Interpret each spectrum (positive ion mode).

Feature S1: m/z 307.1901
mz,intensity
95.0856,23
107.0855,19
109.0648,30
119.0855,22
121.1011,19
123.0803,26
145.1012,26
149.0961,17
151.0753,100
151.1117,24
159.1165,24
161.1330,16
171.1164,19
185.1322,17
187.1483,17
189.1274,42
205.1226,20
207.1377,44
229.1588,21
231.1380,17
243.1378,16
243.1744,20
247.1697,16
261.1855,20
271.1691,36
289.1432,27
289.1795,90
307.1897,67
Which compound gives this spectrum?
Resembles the [M+H]+ spectrum of parthenolide (C=C1C(=O)OC2C1CCC(C)=CCCC1(C)OC21, m/z 249.1485); the precursor differs by +C3H6O. So [M+H]+ of C18H26O4. The link is tentative. Retention time: 7.0 min.
Fragment ions: 95.0856 C7H11+; 107.0855 C8H11+; 109.0648 C7H9O+; 119.0855 C9H11+; 123.0803 C8H11O+; 149.0961 C10H13O+; 151.0753 C9H11O2+; 151.1117 C10H15O+; 159.1165 C12H15+; 161.1330 C12H17+; 171.1164 C13H15+; 185.1322 C14H17+; 187.1483 C14H19+; 189.1274 C13H17O+; 205.1226 C13H17O2+; 229.1588 C16H21O+ (loss of C2H6O3); 231.1380 C15H19O2+ (loss of C3H8O2); 243.1744 C17H23O+ (loss of CH2O2 + H2O); 247.1697 C16H23O2+ (loss of C2H4O2); 261.1855 C17H25O2+ (loss of CH2O2); 271.1691 C18H23O2+ (loss of 2 H2O); 289.1795 C18H25O3+ (loss of H2O); 307.1897 C18H27O4+ precursor

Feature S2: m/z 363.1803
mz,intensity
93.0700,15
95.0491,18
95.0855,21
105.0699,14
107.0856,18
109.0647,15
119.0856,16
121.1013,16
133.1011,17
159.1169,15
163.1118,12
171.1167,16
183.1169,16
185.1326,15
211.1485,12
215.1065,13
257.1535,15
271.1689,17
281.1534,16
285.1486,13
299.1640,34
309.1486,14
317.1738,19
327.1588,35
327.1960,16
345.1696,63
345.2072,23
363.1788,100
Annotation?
Ion C20H27O6+, likely [M+H]+ of C20H26O6; structure open. Retention time: 7.0 min.
Fragment ions: 93.0700 C7H9+; 95.0491 C6H7O+; 95.0855 C7H11+; 105.0699 C8H9+; 107.0856 C8H11+; 109.0647 C7H9O+; 119.0856 C9H11+; 159.1169 C12H15+; 163.1118 C11H15O+; 171.1167 C13H15+; 183.1169 C14H15+; 185.1326 C14H17+; 211.1485 C16H19+; 215.1065 C14H15O2+; 257.1535 C17H21O2+; 271.1689 C18H23O2+ (loss of C2H4O4); 281.1534 C19H21O2+ (loss of CH6O4); 285.1486 C18H21O3+ (loss of C2H6O3); 299.1640 C19H23O3+ (loss of CH2O2 + H2O); 309.1486 C20H21O3+ (loss of 3 H2O); 317.1738 C19H25O4+ (loss of CH2O2); 327.1588 C20H23O4+ (loss of 2 H2O); 345.1696 C20H25O5+ (loss of H2O); 363.1788 C20H27O6+ precursor

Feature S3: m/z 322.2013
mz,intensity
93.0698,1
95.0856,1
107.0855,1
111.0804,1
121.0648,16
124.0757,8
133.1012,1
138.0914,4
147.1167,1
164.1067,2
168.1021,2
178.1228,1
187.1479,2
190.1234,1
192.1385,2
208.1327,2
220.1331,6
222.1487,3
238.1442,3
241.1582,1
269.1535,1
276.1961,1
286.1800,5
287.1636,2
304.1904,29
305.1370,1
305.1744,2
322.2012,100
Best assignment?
The ion is C18H28NO4+. Retention time: 7.0 min.
Fragment ions: 93.0698 C7H9+; 95.0856 C7H11+; 107.0855 C8H11+; 121.0648 C8H9O+; 124.0757 C7H10NO+; 138.0914 C8H12NO+; 147.1167 C11H15+; 164.1067 C10H14NO+; 168.1021 C9H14NO2+; 178.1228 C11H16NO+; 187.1479 C14H19+; 192.1385 C12H18NO+; 208.1327 C12H18NO2+; 220.1331 C13H18NO2+; 222.1487 C13H20NO2+; 238.1442 C13H20NO3+ (loss of C5H8O); 241.1582 C17H21O+ (loss of CH7NO3); 286.1800 C18H24NO2+ (loss of 2 H2O); 287.1636 C18H23O3+ (loss of H2O + NH3); 304.1904 C18H26NO3+ (loss of H2O); 305.1744 C18H25O4+ (loss of NH3); 322.2012 C18H28NO4+ precursor

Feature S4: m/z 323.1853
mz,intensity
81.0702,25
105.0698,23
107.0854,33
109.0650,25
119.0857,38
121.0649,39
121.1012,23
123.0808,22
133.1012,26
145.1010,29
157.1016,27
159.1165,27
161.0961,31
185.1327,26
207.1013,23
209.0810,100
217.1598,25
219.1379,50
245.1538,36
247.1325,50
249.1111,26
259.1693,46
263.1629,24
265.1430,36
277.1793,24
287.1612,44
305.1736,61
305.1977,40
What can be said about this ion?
The ion is C18H27O5+. Retention time: 7.1 min.
Fragment ions: 81.0702 C6H9+; 105.0698 C8H9+; 107.0854 C8H11+; 109.0650 C7H9O+; 119.0857 C9H11+; 121.0649 C8H9O+; 123.0808 C8H11O+; 157.1016 C12H13+; 159.1165 C12H15+; 161.0961 C11H13O+; 185.1327 C14H17+; 207.1013 C12H15O3+; 209.0810 C11H13O4+; 219.1379 C14H19O2+; 245.1538 C16H21O2+ (loss of C2H6O3); 247.1325 C15H19O3+ (loss of C3H8O2); 259.1693 C17H23O2+ (loss of CH2O2 + H2O); 265.1430 C15H21O4+ (loss of C3H6O); 277.1793 C17H25O3+ (loss of CH2O2)

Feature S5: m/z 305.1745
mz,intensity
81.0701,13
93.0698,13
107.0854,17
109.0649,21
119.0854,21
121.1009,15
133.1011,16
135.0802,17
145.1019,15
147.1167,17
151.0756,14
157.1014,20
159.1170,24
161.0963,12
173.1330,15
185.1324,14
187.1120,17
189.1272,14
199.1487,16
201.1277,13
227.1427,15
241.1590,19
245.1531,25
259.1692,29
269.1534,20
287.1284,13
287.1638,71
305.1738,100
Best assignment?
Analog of parthenolide (C=C1C(=O)OC2C1CCC(C)=CCCC1(C)OC21); mass difference +56.0262, +C3H4O. Ion C18H25O4+, neutral C18H24O4. The formula is firmer than the structure. Co-elutes with S4, which gives this ion as a fragment: possibly formed in the source. Retention time: 7.0 min.
Fragment ions: 81.0701 C6H9+; 93.0698 C7H9+; 107.0854 C8H11+; 109.0649 C7H9O+; 119.0854 C9H11+; 135.0802 C9H11O+; 147.1167 C11H15+; 151.0756 C9H11O2+; 157.1014 C12H13+; 159.1170 C12H15+; 161.0963 C11H13O+; 185.1324 C14H17+; 187.1120 C13H15O+; 189.1272 C13H17O+; 201.1277 C14H17O+; 227.1427 C16H19O+ (loss of C2H6O3); 241.1590 C17H21O+ (loss of CH2O2 + H2O); 245.1531 C16H21O2+ (loss of C2H4O2); 259.1692 C17H23O2+ (loss of CH2O2); 269.1534 C18H21O2+ (loss of 2 H2O); 287.1638 C18H23O3+ (loss of H2O); 305.1738 C18H25O4+ precursor

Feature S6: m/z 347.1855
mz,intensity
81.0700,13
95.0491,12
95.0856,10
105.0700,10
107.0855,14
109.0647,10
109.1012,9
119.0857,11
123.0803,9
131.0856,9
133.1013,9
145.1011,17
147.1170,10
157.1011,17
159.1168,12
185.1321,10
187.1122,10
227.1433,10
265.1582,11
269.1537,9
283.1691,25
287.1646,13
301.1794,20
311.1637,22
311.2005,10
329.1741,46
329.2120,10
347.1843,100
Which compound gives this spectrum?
The ion is C20H27O5+. Retention time: 7.0 min.
Fragment ions: 81.0700 C6H9+; 95.0491 C6H7O+; 95.0856 C7H11+; 105.0700 C8H9+; 107.0855 C8H11+; 109.0647 C7H9O+; 109.1012 C8H13+; 119.0857 C9H11+; 123.0803 C8H11O+; 131.0856 C10H11+; 147.1170 C11H15+; 157.1011 C12H13+; 159.1168 C12H15+; 185.1321 C14H17+; 187.1122 C13H15O+; 227.1433 C16H19O+; 265.1582 C19H21O+ (loss of CH6O4); 269.1537 C18H21O2+ (loss of C2H6O3); 283.1691 C19H23O2+ (loss of CH2O2 + H2O); 287.1646 C18H23O3+ (loss of C2H4O2); 301.1794 C19H25O3+ (loss of CH2O2); 311.1637 C20H23O3+ (loss of 2 H2O); 329.1741 C20H25O4+ (loss of H2O); 347.1843 C20H27O5+ precursor

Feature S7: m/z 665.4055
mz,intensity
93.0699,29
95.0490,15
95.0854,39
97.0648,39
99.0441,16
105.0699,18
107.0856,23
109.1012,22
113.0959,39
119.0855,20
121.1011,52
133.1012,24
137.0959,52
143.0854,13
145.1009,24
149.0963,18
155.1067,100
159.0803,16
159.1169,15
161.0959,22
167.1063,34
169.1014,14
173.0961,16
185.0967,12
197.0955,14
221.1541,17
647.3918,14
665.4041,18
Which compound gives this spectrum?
C40H57O8+ fits the precursor and fragments; [M+H]+ of C40H56O8. Structure not assigned. Retention time: 7.0 min.
Fragment ions: 93.0699 C7H9+; 95.0490 C6H7O+; 95.0854 C7H11+; 97.0648 C6H9O+; 99.0441 C5H7O2+; 105.0699 C8H9+; 107.0856 C8H11+; 109.1012 C8H13+; 113.0959 C7H13O+; 119.0855 C9H11+; 137.0959 C9H13O+; 143.0854 C11H11+; 149.0963 C10H13O+; 155.1067 C9H15O2+; 159.0803 C11H11O+; 159.1169 C12H15+; 161.0959 C11H13O+; 167.1063 C10H15O2+; 169.1014 C13H13+; 173.0961 C12H13O+; 185.0967 C13H13O+; 197.0955 C14H13O+; 221.1541 C14H21O2+; 665.4041 C40H57O8+ precursor

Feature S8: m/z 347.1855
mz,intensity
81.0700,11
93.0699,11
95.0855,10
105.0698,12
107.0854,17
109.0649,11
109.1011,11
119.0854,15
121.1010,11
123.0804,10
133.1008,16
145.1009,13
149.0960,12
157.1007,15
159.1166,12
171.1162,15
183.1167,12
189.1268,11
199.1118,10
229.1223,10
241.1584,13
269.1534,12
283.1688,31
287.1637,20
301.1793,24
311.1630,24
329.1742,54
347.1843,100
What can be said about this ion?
The ion is C20H27O5+. Retention time: 6.9 min.
Fragment ions: 81.0700 C6H9+; 93.0699 C7H9+; 95.0855 C7H11+; 105.0698 C8H9+; 107.0854 C8H11+; 109.0649 C7H9O+; 109.1011 C8H13+; 119.0854 C9H11+; 123.0804 C8H11O+; 149.0960 C10H13O+; 157.1007 C12H13+; 159.1166 C12H15+; 171.1162 C13H15+; 183.1167 C14H15+; 189.1268 C13H17O+; 199.1118 C14H15O+; 229.1223 C15H17O2+; 241.1584 C17H21O+; 269.1534 C18H21O2+ (loss of C2H6O3); 283.1688 C19H23O2+ (loss of CH2O2 + H2O); 287.1637 C18H23O3+ (loss of C2H4O2); 301.1793 C19H25O3+ (loss of CH2O2); 329.1742 C20H25O4+ (loss of H2O); 347.1843 C20H27O5+ precursor

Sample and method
Source given for the study: environmental samples
Acquired on: Q Exactive
Method: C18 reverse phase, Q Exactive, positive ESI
Extract: solid phase extraction (PPL), methanol
Material: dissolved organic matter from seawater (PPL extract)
Study: Lab ETNP 2017 and 2018
